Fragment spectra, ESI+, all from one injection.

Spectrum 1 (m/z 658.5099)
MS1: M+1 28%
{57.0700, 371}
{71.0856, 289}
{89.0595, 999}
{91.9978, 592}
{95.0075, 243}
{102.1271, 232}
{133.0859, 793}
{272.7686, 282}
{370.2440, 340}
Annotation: The ion is C33H72NO11+. Class: Organooxygen compounds. (p = 1.00). It comes off at 6.6 min.
Fragment ions: 57.0700: C4H9+; 71.0856: C5H11+; 89.0595: C4H9O2+; 133.0859: C6H13O3+; 370.2440: C16H36NO8+

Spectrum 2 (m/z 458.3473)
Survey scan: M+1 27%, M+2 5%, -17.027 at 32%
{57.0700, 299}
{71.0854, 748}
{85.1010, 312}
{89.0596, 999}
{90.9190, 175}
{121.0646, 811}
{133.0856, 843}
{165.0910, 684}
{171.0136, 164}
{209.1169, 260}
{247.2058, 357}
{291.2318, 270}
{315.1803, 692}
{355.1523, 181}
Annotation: The ion is C25H48NO6+. (p = 1.00). It comes off at 6.6 min.
Fragment ions: 57.0700: C4H9+; 71.0854: C5H11+; 85.1010: C6H13+; 121.0646: C8H9O+; 165.0910: C10H13O2+; 209.1169: C12H17O3+; 247.2058: C17H27O+; 315.1803: C16H27O6+ (C9H21N lost)

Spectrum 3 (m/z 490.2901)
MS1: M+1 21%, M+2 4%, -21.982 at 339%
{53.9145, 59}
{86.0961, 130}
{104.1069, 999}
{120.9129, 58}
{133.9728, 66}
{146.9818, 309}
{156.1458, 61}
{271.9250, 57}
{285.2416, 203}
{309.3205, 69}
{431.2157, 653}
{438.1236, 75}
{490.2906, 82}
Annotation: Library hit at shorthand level: LPC 14:0 | C22H46NO7P | [M+Na]+. It comes off at 6.1 min.
Fragment ions: 86.0961: C5H12N+; 104.1069: C5H14NO+; 146.9818: C2H5NaO4P+; 285.2416: C17H33O3+; 431.2157: C19H37NaO7P+ (C3H9N lost); 490.2906: precursor

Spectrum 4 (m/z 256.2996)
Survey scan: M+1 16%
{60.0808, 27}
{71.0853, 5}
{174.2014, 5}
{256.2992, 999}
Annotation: The ion is C17H38N+. (p = 1.00). It comes off at 6.3 min.
Fragment ions: 60.0808: C3H10N+ (C14H28 lost); 71.0853: C5H11+ (C12H27N lost); 256.2992: precursor

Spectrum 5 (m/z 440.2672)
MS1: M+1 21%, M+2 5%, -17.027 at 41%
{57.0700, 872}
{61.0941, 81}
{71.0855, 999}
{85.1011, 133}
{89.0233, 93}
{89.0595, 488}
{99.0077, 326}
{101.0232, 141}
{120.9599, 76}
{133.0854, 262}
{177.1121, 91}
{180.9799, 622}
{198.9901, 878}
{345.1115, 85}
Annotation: Formula C20H38O7S, ion [M+NH4]+. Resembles Docusate (CCCCC(CC)COC(=O)CC(C(=O)OCC(CC)CCCC)S(=O)(=O)O) but not peak for peak; possibly an isomer. It comes off at 5.8 min.
Fragment ions: 57.0700: C4H9+; 71.0855: C5H11+; 99.0077: C4H3O3+; 101.0232: C4H5O3+; 180.9799: C4H5O6S+; 198.9901: C4H7O7S+

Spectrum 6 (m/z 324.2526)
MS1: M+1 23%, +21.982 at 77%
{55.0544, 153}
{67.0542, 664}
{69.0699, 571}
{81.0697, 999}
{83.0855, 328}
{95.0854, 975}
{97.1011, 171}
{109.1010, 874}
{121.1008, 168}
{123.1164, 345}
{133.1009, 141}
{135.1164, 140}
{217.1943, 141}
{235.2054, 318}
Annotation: The ion is C19H34NO3+. (p = 0.95). It comes off at 5.7 min.
Fragment ions: 55.0544: C4H7+; 67.0542: C5H7+; 69.0699: C5H9+; 81.0697: C6H9+; 83.0855: C6H11+; 95.0854: C7H11+; 97.1011: C7H13+; 109.1010: C8H13+; 121.1008: C9H13+; 123.1164: C9H15+; 133.1009: C10H13+ (C9H21NO3 lost); 135.1164: C10H15+ (C9H19NO3 lost); 217.1943: C16H25+ (C3H9NO3 lost); 235.2054: C16H27O+ (C3H7NO2 lost)

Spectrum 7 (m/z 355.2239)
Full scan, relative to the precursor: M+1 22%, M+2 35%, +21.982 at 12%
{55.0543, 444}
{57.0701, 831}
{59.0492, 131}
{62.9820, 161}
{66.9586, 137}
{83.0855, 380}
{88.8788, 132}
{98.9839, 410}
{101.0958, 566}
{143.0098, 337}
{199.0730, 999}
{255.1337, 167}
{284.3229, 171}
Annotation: Likely formula C16H35O6P ([M+H]+, ion C16H36O6P+). (p = 0.94). It comes off at 5.9 min.
Ranked candidates for C16H35O6P [M+H]+: CCCCOCCOP(=O)(OCCCC)OCCOCCCC (in silico), p=0.22; not listed, p=0.78
Fragment ions: 55.0543: C4H7+; 57.0701: C4H9+; 59.0492: C3H7O+; 83.0855: C6H11+; 98.9839: H4O4P+; 101.0958: C6H13O+; 143.0098: C2H8O5P+; 199.0730: C6H16O5P+ (C10H20O lost)

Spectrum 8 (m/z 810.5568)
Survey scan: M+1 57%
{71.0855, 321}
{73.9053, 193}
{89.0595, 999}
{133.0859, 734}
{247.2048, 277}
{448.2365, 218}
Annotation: The ion is C41H80NO14+. (p = 0.98). It comes off at 6.1 min.
Fragment ions: 71.0855: C5H11+; 89.0595: C4H9O2+; 133.0859: C6H13O3+; 247.2048: C17H27O+; 448.2365: C17H38NO12+

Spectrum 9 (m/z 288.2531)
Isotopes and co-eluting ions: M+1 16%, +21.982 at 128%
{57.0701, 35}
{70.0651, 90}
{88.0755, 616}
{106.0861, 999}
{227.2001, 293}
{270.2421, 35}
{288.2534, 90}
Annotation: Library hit: Lauryl diethanolamide; C16H33NO3; [M+H]+; CCCCCCCCCCCC(=O)N(CCO)CCO. Branching and double-bond position are not determined by this spectrum. It comes off at 5.8 min.
Fragment ions: 57.0701: C4H9+; 70.0651: C4H8N+; 88.0755: C4H10NO+; 106.0861: C4H12NO2+ (C12H22O lost); 227.2001: C14H27O2+ (C2H7NO lost); 270.2421: C16H32NO2+ (H2O lost); 288.2534: precursor

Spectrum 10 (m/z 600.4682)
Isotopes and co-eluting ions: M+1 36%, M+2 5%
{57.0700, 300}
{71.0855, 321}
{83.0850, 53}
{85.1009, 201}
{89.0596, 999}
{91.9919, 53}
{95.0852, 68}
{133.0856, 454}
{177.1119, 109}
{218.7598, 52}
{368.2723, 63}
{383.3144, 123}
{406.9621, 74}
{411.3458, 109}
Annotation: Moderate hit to Polidocanol, CCCCCCCCCCCCOCCOCCOCCOCCOCCOCCOCCOCCOCCO; C30H62O10 as [M+NH4]+. The formula is firmer than the structure. Chain, branch and double-bond positions are not determined. It comes off at 6.5 min.
Fragment ions: 57.0700: C4H9+; 71.0855: C5H11+; 85.1009: C6H13+; 89.0596: C4H9O2+; 133.0856: C6H13O3+; 177.1119: C8H17O4+

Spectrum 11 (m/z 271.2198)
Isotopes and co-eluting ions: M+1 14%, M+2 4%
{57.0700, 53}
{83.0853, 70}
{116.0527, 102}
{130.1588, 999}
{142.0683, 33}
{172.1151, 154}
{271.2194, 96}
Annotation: Likely formula C15H30N2S ([M+H]+, ion C15H31N2S+). (p = 1.00). It comes off at 6.0 min.
Ranked candidates for C15H30N2S [M+H]+: 1,1-dibutyl-3-cyclohexylthiourea, CCCCN(CCCC)C(=S)NC1CCCCC1, p=0.36; 3-cyclohexyl-1,1-bis(2-methylpropyl)thiourea, CC(C)CN(CC(C)C)C(=S)NC1CCCCC1, p=0.15; not listed, p=0.49
Fragment ions: 57.0700: C4H9+; 83.0853: C6H11+ (C9H20N2S lost); 116.0527: C5H10NS+ (C10H21N lost); 130.1588: C8H20N+ (C7H11NS lost); 172.1151: C9H18NS+ (C6H13N lost); 271.2194: precursor

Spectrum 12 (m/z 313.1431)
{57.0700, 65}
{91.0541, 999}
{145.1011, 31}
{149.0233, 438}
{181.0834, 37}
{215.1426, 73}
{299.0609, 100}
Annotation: Benzyl butyl phthalate, CCCCOC(=O)c1ccccc1C(=O)OCc1ccccc1 or a close isomer (C19H20O4, [M+H]+). Class: Benzene and substituted derivatives. (p = 0.92). It comes off at 5.9 min.
Ranked candidates for C19H20O4 [M+H]+: Benzyl butyl phthalate, CCCCOC(=O)c1ccccc1C(=O)OCc1ccccc1, p=0.92; not listed, p=0.08
Fragment ions: 57.0700: C4H9+; 91.0541: C7H7+; 149.0233: C8H5O3+ (C11H16O lost); 215.1426: C15H19O+ (C4H2O3 lost)

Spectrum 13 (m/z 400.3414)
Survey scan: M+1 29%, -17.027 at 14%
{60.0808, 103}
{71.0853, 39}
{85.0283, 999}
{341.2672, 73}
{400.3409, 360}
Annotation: Level 3: CAR 16:0 | C23H45NO4 | [M+H]+. Branching and the place of the chain on the backbone are not determined. It comes off at 6.8 min.
Fragment ions: 60.0808: C3H10N+; 85.0283: C4H5O2+; 341.2672: C20H37O4+ (C3H9N lost); 400.3409: precursor

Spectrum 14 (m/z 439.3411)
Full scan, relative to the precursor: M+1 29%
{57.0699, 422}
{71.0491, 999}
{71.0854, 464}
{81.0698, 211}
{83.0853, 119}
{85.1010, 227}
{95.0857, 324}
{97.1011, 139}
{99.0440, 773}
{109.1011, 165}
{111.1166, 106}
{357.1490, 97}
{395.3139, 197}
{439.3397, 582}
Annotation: The ion is C26H47O5+. (p = 0.97). It comes off at 6.8 min.
Fragment ions: 57.0699: C4H9+; 71.0491: C4H7O+; 71.0854: C5H11+; 81.0698: C6H9+; 83.0853: C6H11+; 85.1010: C6H13+; 95.0857: C7H11+; 97.1011: C7H13+; 99.0440: C5H7O2+; 109.1011: C8H13+; 111.1166: C8H15+; 395.3139: C24H43O4+ (C2H4O lost); 439.3397: precursor

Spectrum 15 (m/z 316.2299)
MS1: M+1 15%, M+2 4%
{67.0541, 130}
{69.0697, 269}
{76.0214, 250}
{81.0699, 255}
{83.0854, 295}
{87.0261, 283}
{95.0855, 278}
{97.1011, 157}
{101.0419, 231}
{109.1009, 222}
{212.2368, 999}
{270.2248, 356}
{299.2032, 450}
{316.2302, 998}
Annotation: Likely formula C17H33NO2S ([M+H]+, ion C17H34NO2S+). Class: Carboxylic acids and derivatives. (p = 0.94). It comes off at 6.4 min.
Ranked candidates for C17H33NO2S [M+H]+: 2-tridecyl-1,3-thiazolidine-4-carboxylic acid, CCCCCCCCCCCCCC1NC(C(=O)O)CS1, p=0.42; not listed, p=0.58
Fragment ions: 67.0541: C5H7+; 69.0697: C5H9+; 76.0214: C2H6NS+; 81.0699: C6H9+; 83.0854: C6H11+; 87.0261: C4H7S+; 95.0855: C7H11+; 97.1011: C7H13+; 101.0419: C5H9S+; 109.1009: C8H13+; 212.2368: C14H30N+ (C3H4O2S lost); 270.2248: C16H32NS+ (CH2O2 lost); 299.2032: C17H31O2S+ (NH3 lost); 316.2302: precursor

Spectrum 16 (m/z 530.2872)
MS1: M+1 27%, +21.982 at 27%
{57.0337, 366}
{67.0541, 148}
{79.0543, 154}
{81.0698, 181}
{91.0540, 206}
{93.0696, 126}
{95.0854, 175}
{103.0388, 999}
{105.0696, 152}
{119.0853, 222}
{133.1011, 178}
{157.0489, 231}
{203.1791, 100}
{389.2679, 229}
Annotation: The ion is C26H45NO8P+. (p = 0.92). It comes off at 6.8 min.
Fragment ions: 57.0337: C3H5O+; 67.0541: C5H7+; 79.0543: C6H7+; 81.0698: C6H9+; 91.0540: C7H7+; 93.0696: C7H9+; 95.0854: C7H11+; 103.0388: C4H7O3+; 105.0696: C8H9+; 119.0853: C9H11+; 133.1011: C10H13+; 157.0489: C7H9O4+; 203.1791: C15H23+; 389.2679: C24H37O4+ (C2H8NO4P lost)

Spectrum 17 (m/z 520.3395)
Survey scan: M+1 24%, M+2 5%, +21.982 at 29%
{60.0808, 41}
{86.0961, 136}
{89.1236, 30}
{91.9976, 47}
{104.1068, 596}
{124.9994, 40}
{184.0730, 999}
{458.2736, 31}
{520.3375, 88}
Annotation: Fragments are those of a lysophosphatidylcholine. Mass fits LPC 18:2, C26H50NO7P, as [M+H]+. Double-bond position and branching are not determined. It comes off at 6.7 min.
Fragment ions: 60.0808: C3H10N+; 86.0961: C5H12N+; 91.9976: CH2NO4+; 104.1068: C5H14NO+; 124.9994: C2H6O4P+; 184.0730: C5H15NO4P+; 520.3375: precursor

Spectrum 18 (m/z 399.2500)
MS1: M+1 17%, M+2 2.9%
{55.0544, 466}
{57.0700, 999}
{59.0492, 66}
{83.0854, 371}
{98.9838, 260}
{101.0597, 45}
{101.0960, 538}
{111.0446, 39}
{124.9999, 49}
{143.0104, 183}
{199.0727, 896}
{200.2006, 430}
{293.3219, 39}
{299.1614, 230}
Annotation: [M+H]+ of C18H39O7P: Tri(butoxyethyl)phosphate, CCCCOCCOP(=O)(OCCOCCCC)OCCOCCCC. (p = 0.95). It comes off at 6.0 min.
Ranked candidates for C18H39O7P [M+H]+: Tri(butoxyethyl)phosphate, CCCCOCCOP(=O)(OCCOCCCC)OCCOCCCC, p=0.95; not listed, p=0.05
Fragment ions: 55.0544: C4H7+; 57.0700: C4H9+ (piece *CCCC); 59.0492: C3H7O+; 83.0854: C6H11+; 98.9838: H4O4P+; 101.0597: C5H9O2+; 101.0960: C6H13O+ (piece *CCOCCCC); 124.9999: C2H6O4P+; 143.0104: C2H8O5P+; 199.0727: C6H16O5P+; 299.1614: C12H28O6P+ (piece *OP(=O)(OCCOCCCC)OCCOCCCC)

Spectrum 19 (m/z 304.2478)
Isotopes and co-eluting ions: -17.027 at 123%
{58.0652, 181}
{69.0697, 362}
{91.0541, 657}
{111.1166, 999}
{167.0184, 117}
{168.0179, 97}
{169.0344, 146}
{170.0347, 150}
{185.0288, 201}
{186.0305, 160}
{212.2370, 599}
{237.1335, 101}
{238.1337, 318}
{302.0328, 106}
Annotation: The ion is C16H34NO4+. This ion alone may not settle the call. (p = 0.98). It comes off at 6.5 min.
Fragment ions: 69.0697: C5H9+; 91.0541: C7H7+; 111.1166: C8H15+ (C8H19NO4 lost); 212.2370: C14H30N+ (C2H4O4 lost)

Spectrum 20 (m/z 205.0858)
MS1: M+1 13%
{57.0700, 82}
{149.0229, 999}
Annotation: The ion is C12H13O3+. (p = 1.00). It comes off at 6.0 min.
Ranked candidates for C12H14O4 [M+H-H2O]+: Monobutyl phthalate, CCCCOC(=O)c1ccccc1C(=O)O, p=0.30; not listed, p=0.70
Fragment ions: 57.0700: C4H9+ (C8H4O3 lost); 149.0229: C8H5O3+ (C4H8 lost)

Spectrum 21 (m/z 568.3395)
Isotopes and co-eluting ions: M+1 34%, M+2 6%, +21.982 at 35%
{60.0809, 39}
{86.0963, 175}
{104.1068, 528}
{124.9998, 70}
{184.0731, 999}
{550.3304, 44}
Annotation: Level 3: LPC 22:6 | C30H50NO7P | [M+H]+. Double-bond position and branching are not determined. It comes off at 6.7 min.
Fragment ions: 86.0963: C5H12N+; 104.1068: C5H14NO+; 124.9998: C2H6O4P+; 184.0731: C5H15NO4P+; 550.3304: C30H49NO6P+ (H2O lost)

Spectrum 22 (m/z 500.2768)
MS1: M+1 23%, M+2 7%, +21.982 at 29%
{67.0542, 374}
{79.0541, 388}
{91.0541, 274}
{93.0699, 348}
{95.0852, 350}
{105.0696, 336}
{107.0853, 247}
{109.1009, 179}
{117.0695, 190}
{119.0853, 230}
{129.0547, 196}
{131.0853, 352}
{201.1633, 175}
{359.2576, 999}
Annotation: Level 3: LPE 20:5 | C25H42NO7P | [M+H]+. It comes off at 6.2 min.
Fragment ions: 67.0542: C5H7+; 79.0541: C6H7+; 91.0541: C7H7+; 93.0699: C7H9+; 95.0852: C7H11+; 105.0696: C8H9+; 107.0853: C8H11+; 109.1009: C8H13+; 117.0695: C9H9+; 119.0853: C9H11+; 129.0547: C6H9O3+; 131.0853: C10H11+; 201.1633: C15H21+; 359.2576: C23H35O3+ (C2H8NO4P lost)

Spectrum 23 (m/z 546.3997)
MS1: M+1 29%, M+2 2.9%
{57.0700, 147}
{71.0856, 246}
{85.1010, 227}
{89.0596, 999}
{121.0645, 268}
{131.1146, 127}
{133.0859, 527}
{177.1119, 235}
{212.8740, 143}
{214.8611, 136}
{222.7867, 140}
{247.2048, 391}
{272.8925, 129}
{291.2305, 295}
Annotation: Likely formula C29H52O8 ([M+NH4]+, ion C29H56NO8+). Class: Phenol ethers. (p = 0.95). It comes off at 6.4 min.
Ranked candidates for C29H52O8 [M+NH4]+: CCCCCCCCCc1ccc(OCCOCCOCCOCCOCCOCCOCCO)cc1, p=0.49; CCCCCCC(C)(C)c1ccc(OCCOCCOCCOCCOCCOCCOCCO)cc1, p=0.06; CCC(C)CCC(CC)c1ccc(OCCOCCOCCOCCOCCOCCOCCO)cc1, p=0.05; CC(C)CCCCCCc1ccc(OCCOCCOCCOCCOCCOCCOCCO)cc1, p=0.03; not listed, p=0.37
Fragment ions: 57.0700: C4H9+; 71.0856: C5H11+; 85.1010: C6H13+; 121.0645: C8H9O+; 247.2048: C17H27O+; 291.2305: C19H31O2+

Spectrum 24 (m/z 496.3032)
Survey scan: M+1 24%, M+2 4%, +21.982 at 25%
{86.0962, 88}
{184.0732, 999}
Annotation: The ion is C23H47NO8P+. Class: Glycerophospholipids. (p = 0.97). It comes off at 6.1 min.
Fragment ions: 86.0962: C5H12N+; 184.0732: C5H15NO4P+

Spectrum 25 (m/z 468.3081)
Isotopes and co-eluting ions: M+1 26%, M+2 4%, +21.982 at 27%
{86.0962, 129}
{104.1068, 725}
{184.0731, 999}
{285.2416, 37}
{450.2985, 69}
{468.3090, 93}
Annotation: Level 3: LPC 14:0 | C22H46NO7P | [M+H]+. Branching and the place of the chain on the backbone are not determined. It comes off at 6.1 min.
Fragment ions: 86.0962: C5H12N+; 104.1068: C5H14NO+; 184.0731: C5H15NO4P+; 450.2985: C22H45NO6P+ (H2O lost); 468.3090: precursor

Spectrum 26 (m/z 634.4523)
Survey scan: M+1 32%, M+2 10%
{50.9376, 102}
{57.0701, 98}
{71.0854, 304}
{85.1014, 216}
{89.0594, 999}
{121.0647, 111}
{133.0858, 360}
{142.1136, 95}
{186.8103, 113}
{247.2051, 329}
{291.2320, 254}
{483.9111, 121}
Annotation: Tentative: Nonoxynol-9 (C33H60O10, [M+NH4]+), CCCCCCCCCc1ccc(OCCOCCOCCOCCOCCOCCOCCOCCOCCO)cc1, or a close isomer. It comes off at 6.3 min.
Fragment ions: 57.0701: C4H9+; 71.0854: C5H11+; 85.1014: C6H13+; 89.0594: C4H9O2+; 121.0647: C8H9O+; 133.0858: C6H13O3+; 247.2051: C17H27O+; 291.2320: C19H31O2+

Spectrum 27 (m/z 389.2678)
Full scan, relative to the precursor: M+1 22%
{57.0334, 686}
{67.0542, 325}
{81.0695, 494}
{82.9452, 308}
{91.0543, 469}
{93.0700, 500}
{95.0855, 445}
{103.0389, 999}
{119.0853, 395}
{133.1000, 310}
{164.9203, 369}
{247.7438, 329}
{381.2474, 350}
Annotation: The ion is C24H37O4+. (p = 0.95). It comes off at 6.8 min.
Fragment ions: 57.0334: C3H5O+; 67.0542: C5H7+; 81.0695: C6H9+; 91.0543: C7H7+; 93.0700: C7H9+; 95.0855: C7H11+; 103.0389: C4H7O3+; 119.0853: C9H11+; 133.1000: C10H13+

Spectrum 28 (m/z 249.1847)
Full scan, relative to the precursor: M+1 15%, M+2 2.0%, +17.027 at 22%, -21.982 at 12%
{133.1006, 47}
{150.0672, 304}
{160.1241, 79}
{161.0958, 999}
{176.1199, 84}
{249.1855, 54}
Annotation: The ion is C16H25O2+. (p = 0.96). It comes off at 5.9 min.
Fragment ions: 133.1006: C10H13+ (C6H12O2 lost); 150.0672: C9H10O2+•; 161.0958: C11H13O+ (C5H12O lost); 249.1855: precursor

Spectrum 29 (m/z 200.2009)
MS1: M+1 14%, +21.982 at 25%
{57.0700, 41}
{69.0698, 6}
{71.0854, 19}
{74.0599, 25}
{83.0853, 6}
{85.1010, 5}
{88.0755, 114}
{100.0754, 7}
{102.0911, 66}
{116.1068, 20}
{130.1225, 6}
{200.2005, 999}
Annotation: The ion is C12H26NO+. (p = 1.00). It comes off at 6.0 min.
Fragment ions: 57.0700: C4H9+ (C8H17NO lost); 69.0698: C5H9+ (C7H17NO lost); 71.0854: C5H11+ (C7H15NO lost); 74.0599: C3H8NO+ (C9H18 lost); 83.0853: C6H11+ (C6H15NO lost); 85.1010: C6H13+ (C6H13NO lost); 88.0755: C4H10NO+ (C8H16 lost); 100.0754: C5H10NO+ (C7H16 lost); 102.0911: C5H12NO+ (C7H14 lost); 116.1068: C6H14NO+ (C6H12 lost); 130.1225: C7H16NO+ (C5H10 lost); 200.2005: precursor

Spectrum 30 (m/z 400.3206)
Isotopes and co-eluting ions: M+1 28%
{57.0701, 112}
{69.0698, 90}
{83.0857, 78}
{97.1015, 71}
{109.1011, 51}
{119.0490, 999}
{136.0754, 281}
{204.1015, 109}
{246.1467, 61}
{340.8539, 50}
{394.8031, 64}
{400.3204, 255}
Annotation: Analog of FA 18:1 amide of phenethylamine; mass difference +13.9793, +O -H2. That gives C26H41NO2 ([M+H]+). Suggests CH2 oxidized to a carbonyl. The formula is firmer than the structure. It comes off at 6.4 min.
Fragment ions: 83.0857: C6H11+; 97.1015: C7H13+; 109.1011: C8H13+; 119.0490: C8H7O+; 136.0754: C8H10NO+; 204.1015: C12H14NO2+ (C14H28 lost); 400.3204: precursor

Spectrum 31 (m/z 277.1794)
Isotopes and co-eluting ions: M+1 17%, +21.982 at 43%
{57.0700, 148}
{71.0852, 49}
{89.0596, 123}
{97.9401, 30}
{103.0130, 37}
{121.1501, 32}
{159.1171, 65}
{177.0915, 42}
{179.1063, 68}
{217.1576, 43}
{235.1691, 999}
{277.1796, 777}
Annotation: The ion is C17H25O3+. (p = 0.99). It comes off at 5.7 min.
Fragment ions: 57.0700: C4H9+; 71.0852: C5H11+; 159.1171: C12H15+ (C5H10O3 lost); 177.0915: C11H13O2+ (C6H12O lost); 179.1063: C11H15O2+ (C6H10O lost); 217.1576: C15H21O+ (C2H4O2 lost); 235.1691: C15H23O2+ (C2H2O lost); 277.1796: precursor

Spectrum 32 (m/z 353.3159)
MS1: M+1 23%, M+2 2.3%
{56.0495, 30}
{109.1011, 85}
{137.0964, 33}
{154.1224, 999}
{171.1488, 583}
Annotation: Likely formula C21H40N2O2 ([M+H]+, ion C21H41N2O2+). (p = 0.88). It comes off at 5.8 min.
Fragment ions: 109.1011: C8H13+; 154.1224: C9H16NO+ (C12H25NO lost); 171.1488: C9H19N2O+ (C12H22O lost)

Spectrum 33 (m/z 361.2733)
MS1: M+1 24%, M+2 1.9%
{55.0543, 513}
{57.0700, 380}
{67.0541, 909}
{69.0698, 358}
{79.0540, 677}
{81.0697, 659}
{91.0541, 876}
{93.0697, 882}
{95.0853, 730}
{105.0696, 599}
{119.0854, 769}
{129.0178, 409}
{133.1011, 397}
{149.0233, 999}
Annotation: The ion is C23H37O3+. (p = 1.00). It comes off at 6.6 min.
Fragment ions: 55.0543: C4H7+; 57.0700: C4H9+; 67.0541: C5H7+; 69.0698: C5H9+; 79.0540: C6H7+; 81.0697: C6H9+; 91.0541: C7H7+; 93.0697: C7H9+; 95.0853: C7H11+; 105.0696: C8H9+; 119.0854: C9H11+; 133.1011: C10H13+; 149.0233: C8H5O3+

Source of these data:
Organism or sample type: Homo sapiens
Acquired on: Thermo Q Exactive Orbitrap
Sample metadata: strain: A549; genotype: wild type; material: lung cancer cells; time: 24 hours; treatment: 13C3 serine tracer; method: reversed phase C18, positive mode
Data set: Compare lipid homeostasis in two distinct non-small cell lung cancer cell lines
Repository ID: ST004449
